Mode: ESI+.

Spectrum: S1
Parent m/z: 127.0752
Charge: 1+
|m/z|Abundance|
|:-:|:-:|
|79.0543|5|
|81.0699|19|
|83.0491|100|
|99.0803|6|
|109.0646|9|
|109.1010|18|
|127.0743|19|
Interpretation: Ion formula C7H11O2+; adduct and structure open. Confidence 1.00. Retention time: 204 s.
Assigned peaks: 79.0543 = C6H7+ loss of CH4O2 | 81.0699 = C6H9+ loss of CH2O2 | 83.0491 = C5H7O+ loss of C2H4O | 99.0803 = C6H11O+ loss of CO | 109.0646 = C7H9O+ loss of H2O | 127.0743 = precursor

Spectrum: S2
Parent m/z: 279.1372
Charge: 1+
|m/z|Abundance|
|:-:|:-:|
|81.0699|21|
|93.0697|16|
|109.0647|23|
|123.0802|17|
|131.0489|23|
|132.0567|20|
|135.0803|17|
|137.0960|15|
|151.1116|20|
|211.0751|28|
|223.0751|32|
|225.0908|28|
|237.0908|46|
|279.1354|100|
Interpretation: No confident match or formula. Retention time: 200 s.

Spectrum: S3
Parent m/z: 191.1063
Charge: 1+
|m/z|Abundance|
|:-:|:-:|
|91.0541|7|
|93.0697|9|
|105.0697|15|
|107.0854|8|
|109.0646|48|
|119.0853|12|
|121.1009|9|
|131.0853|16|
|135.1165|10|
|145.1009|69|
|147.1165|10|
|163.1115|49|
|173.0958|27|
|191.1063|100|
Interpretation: Ion formula C12H15O2+; adduct and structure open. Confidence 1.00. Retention time: 202 s.
Assigned peaks: 91.0541 = C7H7+ | 93.0697 = C7H9+ loss of C5H6O2 | 105.0697 = C8H9+ loss of C4H6O2 | 107.0854 = C8H11+ loss of C4H4O2 | 109.0646 = C7H9O+ loss of C5H6O | 119.0853 = C9H11+ loss of C3H4O2 | 121.1009 = C9H13+ loss of C3H2O2 | 131.0853 = C10H11+ loss of C2H4O2 | 135.1165 = C10H15+ loss of C2O2 | 145.1009 = C11H13+ loss of CH2O2 | 147.1165 = C11H15+ loss of CO2 | 163.1115 = C11H15O+ loss of CO | 173.0958 = C12H13O+ loss of H2O | 191.1063 = precursor

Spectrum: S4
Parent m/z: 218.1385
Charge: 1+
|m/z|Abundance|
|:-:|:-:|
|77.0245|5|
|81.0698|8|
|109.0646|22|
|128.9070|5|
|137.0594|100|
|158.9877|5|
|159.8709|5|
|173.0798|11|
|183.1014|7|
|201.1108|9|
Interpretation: C10H20NO4+; most likely C10H16O4 as [M+NH4]+. No structure assigned. Confidence 0.95. Retention time: 199 s.
Assigned peaks: 81.0698 = C6H9+ | 109.0646 = C7H9O+ | 137.0594 = C8H9O2+ loss of C2H11NO2 | 173.0798 = C8H13O4+ loss of C2H7N | 183.1014 = C10H15O3+ loss of H2O + NH3
Structure candidates for C10H16O4 [M+NH4]+, most likely first: ethyl 2-(1-hydroxy-4-oxocyclohexyl)acetate, CCOC(=O)CC1(O)CCC(=O)CC1 (17%) | ethyl 4-(5-oxooxolan-2-yl)butanoate, CCOC(=O)CCCC1CCC(=O)O1 (3%) | other (80%)

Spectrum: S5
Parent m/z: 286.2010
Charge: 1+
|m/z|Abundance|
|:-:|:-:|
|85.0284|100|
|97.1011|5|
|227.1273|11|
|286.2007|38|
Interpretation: Ion formula C15H28NO4+; adduct and structure open. Class: Fatty Acyls. Confidence 1.00. Retention time: 202 s.
Assigned peaks: 85.0284 = C4H5O2+ | 97.1011 = C7H13+ | 227.1273 = C12H19O4+ loss of C3H9N | 286.2007 = precursor

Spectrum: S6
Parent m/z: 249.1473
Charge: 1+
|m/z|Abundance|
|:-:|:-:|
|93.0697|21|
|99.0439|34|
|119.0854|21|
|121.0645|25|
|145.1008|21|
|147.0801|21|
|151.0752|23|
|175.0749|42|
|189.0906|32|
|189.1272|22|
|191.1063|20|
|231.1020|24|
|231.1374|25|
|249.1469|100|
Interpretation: Ion formula C15H21O3+; adduct and structure open. Confidence 0.91. Retention time: 205 s.
Assigned peaks: 93.0697 = C7H9+ | 99.0439 = C5H7O2+ | 119.0854 = C9H11+ | 121.0645 = C8H9O+ | 145.1008 = C11H13+ | 147.0801 = C10H11O+ | 151.0752 = C9H11O2+ loss of C6H10O | 175.0749 = C11H11O2+ loss of C4H10O | 189.0906 = C12H13O2+ loss of C3H8O | 189.1272 = C13H17O+ loss of C2H4O2 | 191.1063 = C12H15O2+ loss of C3H6O | 231.1374 = C15H19O2+ loss of H2O | 249.1469 = precursor

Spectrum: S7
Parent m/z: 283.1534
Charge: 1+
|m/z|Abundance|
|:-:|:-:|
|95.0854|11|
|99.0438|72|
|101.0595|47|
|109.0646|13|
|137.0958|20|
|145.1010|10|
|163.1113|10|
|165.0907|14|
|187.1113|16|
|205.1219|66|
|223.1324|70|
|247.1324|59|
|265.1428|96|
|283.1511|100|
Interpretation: Unassigned. Retention time: 201 s.

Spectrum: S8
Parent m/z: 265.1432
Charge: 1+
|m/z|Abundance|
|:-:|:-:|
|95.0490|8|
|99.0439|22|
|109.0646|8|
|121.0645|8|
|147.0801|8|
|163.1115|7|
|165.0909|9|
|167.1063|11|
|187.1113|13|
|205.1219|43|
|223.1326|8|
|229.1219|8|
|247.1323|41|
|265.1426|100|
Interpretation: Ion formula C15H21O4+; adduct and structure open. Confidence 1.00. Retention time: 205 s.
Assigned peaks: 95.0490 = C6H7O+ | 99.0439 = C5H7O2+ | 109.0646 = C7H9O+ | 121.0645 = C8H9O+ | 147.0801 = C10H11O+ | 163.1115 = C11H15O+ | 165.0909 = C10H13O2+ | 167.1063 = C10H15O2+ loss of C5H6O2 | 187.1113 = C13H15O+ loss of C2H6O3 | 205.1219 = C13H17O2+ loss of C2H4O2 | 223.1326 = C13H19O3+ loss of C2H2O | 229.1219 = C15H17O2+ loss of 2 H2O | 247.1323 = C15H19O3+ loss of H2O | 265.1426 = precursor

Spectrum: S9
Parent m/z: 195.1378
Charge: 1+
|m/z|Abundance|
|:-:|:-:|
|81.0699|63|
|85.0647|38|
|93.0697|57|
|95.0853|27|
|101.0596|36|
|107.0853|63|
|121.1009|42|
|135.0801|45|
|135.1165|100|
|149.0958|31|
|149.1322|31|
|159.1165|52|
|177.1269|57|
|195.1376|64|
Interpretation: Ion formula C12H19O2+; adduct and structure open. Confidence 1.00. Retention time: 205 s.
Assigned peaks: 81.0699 = C6H9+ | 85.0647 = C5H9O+ | 93.0697 = C7H9+ | 95.0853 = C7H11+ | 101.0596 = C5H9O2+ loss of C7H10 | 107.0853 = C8H11+ loss of C4H8O2 | 121.1009 = C9H13+ loss of C3H6O2 | 135.0801 = C9H11O+ loss of C3H8O | 135.1165 = C10H15+ loss of C2H4O2 | 149.0958 = C10H13O+ loss of C2H6O | 149.1322 = C11H17+ loss of CH2O2 | 159.1165 = C12H15+ loss of 2 H2O | 177.1269 = C12H17O+ loss of H2O | 195.1376 = precursor

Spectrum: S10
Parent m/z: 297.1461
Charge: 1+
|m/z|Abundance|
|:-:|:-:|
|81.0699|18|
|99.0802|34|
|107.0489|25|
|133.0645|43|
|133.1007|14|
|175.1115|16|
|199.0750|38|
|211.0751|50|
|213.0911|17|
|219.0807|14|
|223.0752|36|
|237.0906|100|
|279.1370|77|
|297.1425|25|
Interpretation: C19H21O3+; most likely C19H20O3 as [M+H]+. No structure assigned. Confidence 0.99. Retention time: 199 s.
Assigned peaks: 81.0699 = C6H9+ | 99.0802 = C6H11O+ | 107.0489 = C7H7O+ | 133.0645 = C9H9O+ | 133.1007 = C10H13+ | 175.1115 = C12H15O+ | 199.0750 = C13H11O2+ loss of C6H10O | 211.0751 = C14H11O2+ loss of C5H10O | 213.0911 = C14H13O2+ loss of C5H8O | 219.0807 = C16H11O+ loss of C3H10O2 | 223.0752 = C15H11O2+ loss of C4H10O | 237.0906 = C16H13O2+ loss of C3H8O | 279.1370 = C19H19O2+ loss of H2O

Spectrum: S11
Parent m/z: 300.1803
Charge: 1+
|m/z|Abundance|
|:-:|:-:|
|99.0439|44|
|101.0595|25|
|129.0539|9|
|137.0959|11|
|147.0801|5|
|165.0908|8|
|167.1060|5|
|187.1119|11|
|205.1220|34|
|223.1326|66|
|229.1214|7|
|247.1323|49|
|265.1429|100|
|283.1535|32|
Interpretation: C15H26NO5+; most likely C15H22O5 as [M+NH4]+. No structure assigned. Confidence 0.99. Retention time: 204 s.
Assigned peaks: 99.0439 = C5H7O2+ | 101.0595 = C5H9O2+ | 129.0539 = C6H9O3+ | 137.0959 = C9H13O+ | 147.0801 = C10H11O+ | 165.0908 = C10H13O2+ | 167.1060 = C10H15O2+ | 187.1119 = C13H15O+ | 205.1220 = C13H17O2+ loss of C2H9NO3 | 223.1326 = C13H19O3+ loss of C2H7NO2 | 229.1214 = C15H17O2+ loss of H9NO3 | 247.1323 = C15H19O3+ loss of 2 H2O + NH3 | 265.1429 = C15H21O4+ loss of H2O + NH3 | 283.1535 = C15H23O5+ loss of NH3
Structure candidates for C15H22O5 [M+NH4]+, most likely first: 2,5,8,11,14-Pentadecanepentone, CC(=O)CCC(=O)CCC(=O)CCC(=O)CCC(C)=O (13%) | other (87%)

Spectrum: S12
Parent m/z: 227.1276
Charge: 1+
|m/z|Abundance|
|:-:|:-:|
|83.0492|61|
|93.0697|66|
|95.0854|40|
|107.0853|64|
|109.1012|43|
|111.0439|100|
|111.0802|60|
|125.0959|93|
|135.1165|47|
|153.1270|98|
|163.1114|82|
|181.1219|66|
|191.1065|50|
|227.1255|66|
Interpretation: Not annotated. Retention time: 202 s.

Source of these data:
Source given for the study: Homo sapiens
MS platform: Q Exactive
Preparation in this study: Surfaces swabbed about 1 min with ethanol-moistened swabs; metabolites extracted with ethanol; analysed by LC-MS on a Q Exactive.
Setting: house
Material: surface swab
Extract: ethanol
Data set: Homechem LCMS data
